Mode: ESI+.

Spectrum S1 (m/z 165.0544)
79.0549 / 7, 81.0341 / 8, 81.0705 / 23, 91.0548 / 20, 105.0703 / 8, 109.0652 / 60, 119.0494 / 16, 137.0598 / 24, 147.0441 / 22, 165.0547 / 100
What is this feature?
Level 3: related to the [M+H-H2O]+ ion of 3,4-Dihydroxymandelic acid, O=C(O)C(O)c1ccc(O)c(O)c1, with +CH2 -O (-1.9793 Da). Ion formula C9H9O3+. The scaffold is a hypothesis. Eluted at 2.7 min.
Assigned peaks: 81.0705 C6H9+ loss of C3O3 | 91.0548 C7H7+ loss of C2H2O3 | 109.0652 C7H9O+ loss of C2O2 | 119.0494 C8H7O+ loss of CH2O2 | 137.0598 C8H9O2+ loss of CO | 147.0441 C9H7O2+ loss of H2O | 165.0547 precursor

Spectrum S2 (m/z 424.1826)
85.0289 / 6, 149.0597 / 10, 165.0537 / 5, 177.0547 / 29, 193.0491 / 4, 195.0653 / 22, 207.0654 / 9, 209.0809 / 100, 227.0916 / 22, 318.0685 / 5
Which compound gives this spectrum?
C17H30NO11+; most likely C17H26O11 as [M+NH4]+. No structure assigned. Class: Prenol lipids. Eluted at 2.7 min.
Assigned peaks: 85.0289 C4H5O2+ | 149.0597 C9H9O2+ | 177.0547 C10H9O3+ | 193.0491 C10H9O4+ | 195.0653 C10H11O4+ | 207.0654 C11H11O4+ | 209.0809 C11H13O4+ | 227.0916 C11H15O5+
Ranked candidates for C17H26O11 [M+NH4]+: Ipolamiide, COC(=O)C1=COC(OC2OC(CO)C(O)C(O)C2O)C2C(C)(O)CCC12O 0.29 | 5,9-epi-penstemoside, COC(=O)C1=COC(OC2OC(CO)C(O)C(O)C2O)C2C(C)CC(O)C12O 0.06 | Shanzhiside methyl ester, COC(=O)C1=COC(OC2OC(CO)C(O)C(O)C2O)C2C1C(O)CC2(C)O 0.06 | other 0.59

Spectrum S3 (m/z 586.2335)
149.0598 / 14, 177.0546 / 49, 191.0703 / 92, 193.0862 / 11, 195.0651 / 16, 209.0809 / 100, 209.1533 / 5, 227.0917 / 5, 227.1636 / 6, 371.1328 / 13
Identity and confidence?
C23H40NO16+; most likely C23H36O16 as [M+NH4]+. No structure assigned. Class: Prenol lipids. Eluted at 2.7 min.
Assigned peaks: 149.0598 C9H9O2+ | 177.0546 C10H9O3+ | 191.0703 C11H11O3+ | 193.0862 C11H13O3+ | 195.0651 C10H11O4+ | 209.0809 C11H13O4+ | 209.1533 C13H21O2+ | 227.0917 C11H15O5+
Ranked candidates for C23H36O16 [M+NH4]+: COC(=O)C1=COC(OC2OC(COC3OC(CO)C(O)C(O)C3O)C(O)C(O)C2O)C2C(C)(O)CCC12O 0.12 | COC(=O)C1=COC(OC2OC(COC3OC(CO)C(O)C(O)C3O)C(O)C(O)C2O)C2C(C)C(O)CC12O 0.06 | other 0.82

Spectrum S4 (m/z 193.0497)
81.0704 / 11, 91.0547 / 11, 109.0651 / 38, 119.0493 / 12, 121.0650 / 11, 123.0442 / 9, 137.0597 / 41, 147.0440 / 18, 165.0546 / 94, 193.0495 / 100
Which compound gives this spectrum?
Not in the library, but it fragments like 4,6,8-trihydroxy-3-methyl-3,4-dihydroisochromen-1-one (CC1OC(=O)c2c(O)cc(O)cc2C1O) offset by -18.0106 = -H2O. Ion formula C10H9O4+. Most simply water lost: an anhydro form, or an in-source dehydration ion of the same compound, position undetermined. The formula is firmer than the structure. Eluted at 2.7 min.
Assigned peaks: 91.0547 C7H7+ | 109.0651 C7H9O+ loss of C3O3 | 119.0493 C8H7O+ loss of C2H2O3 | 123.0442 C7H7O2+ loss of C3H2O2 | 137.0597 C8H9O2+ loss of C2O2 | 147.0440 C9H7O2+ loss of CH2O2 | 165.0546 C9H9O3+ loss of CO | 193.0495 precursor

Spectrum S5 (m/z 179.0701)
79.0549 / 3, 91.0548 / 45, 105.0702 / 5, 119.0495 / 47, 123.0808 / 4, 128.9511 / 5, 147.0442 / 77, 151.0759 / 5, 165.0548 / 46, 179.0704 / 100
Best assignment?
The ion is C10H11O3+. Eluted at 2.7 min.
Assigned peaks: 91.0548 C7H7+ loss of C3H4O3 | 105.0702 C8H9+ loss of C2H2O3 | 119.0495 C8H7O+ loss of C2H4O2 | 123.0808 C8H11O+ loss of C2O2 | 147.0442 C9H7O2+ loss of CH4O | 151.0759 C9H11O2+ loss of CO | 165.0548 C9H9O3+ loss of CH2 | 179.0704 precursor

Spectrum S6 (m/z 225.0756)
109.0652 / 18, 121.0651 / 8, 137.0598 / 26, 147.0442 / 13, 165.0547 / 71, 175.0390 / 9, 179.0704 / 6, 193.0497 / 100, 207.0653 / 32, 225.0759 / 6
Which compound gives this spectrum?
The ion is C11H13O5+. Eluted at 2.7 min.
Assigned peaks: 109.0652 C7H9O+ | 121.0651 C8H9O+ | 137.0598 C8H9O2+ loss of C3H4O3 | 147.0442 C9H7O2+ loss of C2H6O3 | 165.0547 C9H9O3+ loss of C2H4O2 | 175.0390 C10H7O3+ loss of CH6O2 | 179.0704 C10H11O3+ loss of CH2O2 | 193.0497 C10H9O4+ loss of CH4O | 207.0653 C11H11O4+ loss of H2O | 225.0759 precursor

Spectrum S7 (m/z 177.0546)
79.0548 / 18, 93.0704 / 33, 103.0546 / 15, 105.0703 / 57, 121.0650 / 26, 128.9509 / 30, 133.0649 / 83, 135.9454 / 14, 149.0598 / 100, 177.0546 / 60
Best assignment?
The ion is C10H9O3+. Eluted at 2.8 min.
Assigned peaks: 79.0548 C6H7+ loss of C4H2O3 | 93.0704 C7H9+ loss of C3O3 | 103.0546 C8H7+ loss of C2H2O3 | 105.0703 C8H9+ loss of C2O3 | 121.0650 C8H9O+ loss of C2O2 | 133.0649 C9H9O+ loss of CO2 | 149.0598 C9H9O2+ loss of CO | 177.0546 precursor

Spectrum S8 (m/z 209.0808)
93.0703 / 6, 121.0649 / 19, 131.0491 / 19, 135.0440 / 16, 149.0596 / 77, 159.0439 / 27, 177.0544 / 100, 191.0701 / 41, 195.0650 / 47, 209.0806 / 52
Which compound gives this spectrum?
The ion is C11H13O4+. Possibly formed in the source. Eluted at 2.8 min.
Assigned peaks: 93.0703 C7H9+ | 121.0649 C8H9O+ loss of C3H4O3 | 131.0491 C9H7O+ loss of C2H6O3 | 135.0440 C8H7O2+ loss of C3H6O2 | 149.0596 C9H9O2+ loss of C2H4O2 | 159.0439 C10H7O2+ loss of CH6O2 | 177.0544 C10H9O3+ loss of CH4O | 191.0701 C11H11O3+ loss of H2O | 195.0650 C10H11O4+ loss of CH2 | 209.0806 precursor

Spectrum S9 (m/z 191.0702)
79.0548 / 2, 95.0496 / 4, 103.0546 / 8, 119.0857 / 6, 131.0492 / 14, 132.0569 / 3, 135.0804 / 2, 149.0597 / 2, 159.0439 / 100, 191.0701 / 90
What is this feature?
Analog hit: Sinapyl alcohol | COc1cc(C=CCO)cc(OC)c1O | [M+H-H2O]+ | delta -2.0157 | -H2. That gives C11H11O3+. Treat the relationship as a lead only. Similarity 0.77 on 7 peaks. Possibly an in-source product of S8. Eluted at 2.8 min.
Assigned peaks: 79.0548 C6H7+ | 95.0496 C6H7O+ loss of C5H4O2 | 103.0546 C8H7+ loss of C3H4O3 | 119.0857 C9H11+ loss of C2O3 | 131.0492 C9H7O+ loss of C2H4O2 | 135.0804 C9H11O+ loss of C2O2 | 149.0597 C9H9O2+ loss of C2H2O | 159.0439 C10H7O2+ loss of CH4O | 191.0701 precursor

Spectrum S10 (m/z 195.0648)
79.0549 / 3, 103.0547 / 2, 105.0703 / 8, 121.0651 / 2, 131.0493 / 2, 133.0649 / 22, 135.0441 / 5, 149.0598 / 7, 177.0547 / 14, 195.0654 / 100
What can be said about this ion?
The ion is C10H11O4+. Eluted at 2.8 min.
Assigned peaks: 79.0549 C6H7+ | 103.0547 C8H7+ loss of C2H4O4 | 105.0703 C8H9+ loss of C2H2O4 | 121.0651 C8H9O+ loss of C2H2O3 | 131.0493 C9H7O+ loss of CH2O2 + H2O | 133.0649 C9H9O+ loss of CH2O3 | 135.0441 C8H7O2+ loss of C2H4O2 | 149.0598 C9H9O2+ loss of CH2O2 | 177.0547 C10H9O3+ loss of H2O | 195.0654 precursor

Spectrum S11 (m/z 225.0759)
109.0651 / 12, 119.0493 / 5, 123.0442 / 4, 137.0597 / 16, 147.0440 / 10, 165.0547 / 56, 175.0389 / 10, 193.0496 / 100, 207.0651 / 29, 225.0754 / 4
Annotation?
The ion is C11H13O5+. Eluted at 2.8 min.
Assigned peaks: 109.0651 C7H9O+ | 119.0493 C8H7O+ | 137.0597 C8H9O2+ loss of C3H4O3 | 147.0440 C9H7O2+ loss of C2H6O3 | 165.0547 C9H9O3+ loss of C2H4O2 | 175.0389 C10H7O3+ loss of CH6O2 | 193.0496 C10H9O4+ loss of CH4O | 207.0651 C11H11O4+ loss of H2O | 225.0754 precursor

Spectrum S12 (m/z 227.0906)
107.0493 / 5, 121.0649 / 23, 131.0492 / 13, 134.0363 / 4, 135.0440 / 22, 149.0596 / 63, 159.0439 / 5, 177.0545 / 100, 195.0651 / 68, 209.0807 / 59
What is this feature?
C11H15O5+; most likely C11H14O5 as [M+H]+. No structure assigned. Class: Prenol lipids. Eluted at 2.9 min.
Assigned peaks: 107.0493 C7H7O+ | 121.0649 C8H9O+ | 131.0492 C9H7O+ loss of C2H8O4 | 135.0440 C8H7O2+ loss of C3H8O3 | 149.0596 C9H9O2+ loss of C2H6O3 | 159.0439 C10H7O2+ loss of CH8O3 | 177.0545 C10H9O3+ loss of CH6O2 | 195.0651 C10H11O4+ loss of CH4O | 209.0807 C11H13O4+ loss of H2O
Ranked candidates for C11H14O5 [M+H]+: Genipin, COC(=O)C1=COC(O)C2C(CO)=CCC12 0.30 | COC1OC=C(C(=O)O)C2CC=C(CO)C12 0.06 | COC(=O)C1=COC(O)C2C(C)C(=O)CC12 (in silico) 0.05 | COC(=O)C1=COC2(O)OCC3CCC1C32 0.05 | COC(=O)C1=COC2OCC3C(O)CC1C23 0.05 | other 0.49

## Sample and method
Organism: Stachytarpheta cayennensis
Acquired on: Q Exactive
Material: plant
Latitude and longitude as deposited: 21.64 N, 158.06 W
Extract: methanol-water (4:1)
Method: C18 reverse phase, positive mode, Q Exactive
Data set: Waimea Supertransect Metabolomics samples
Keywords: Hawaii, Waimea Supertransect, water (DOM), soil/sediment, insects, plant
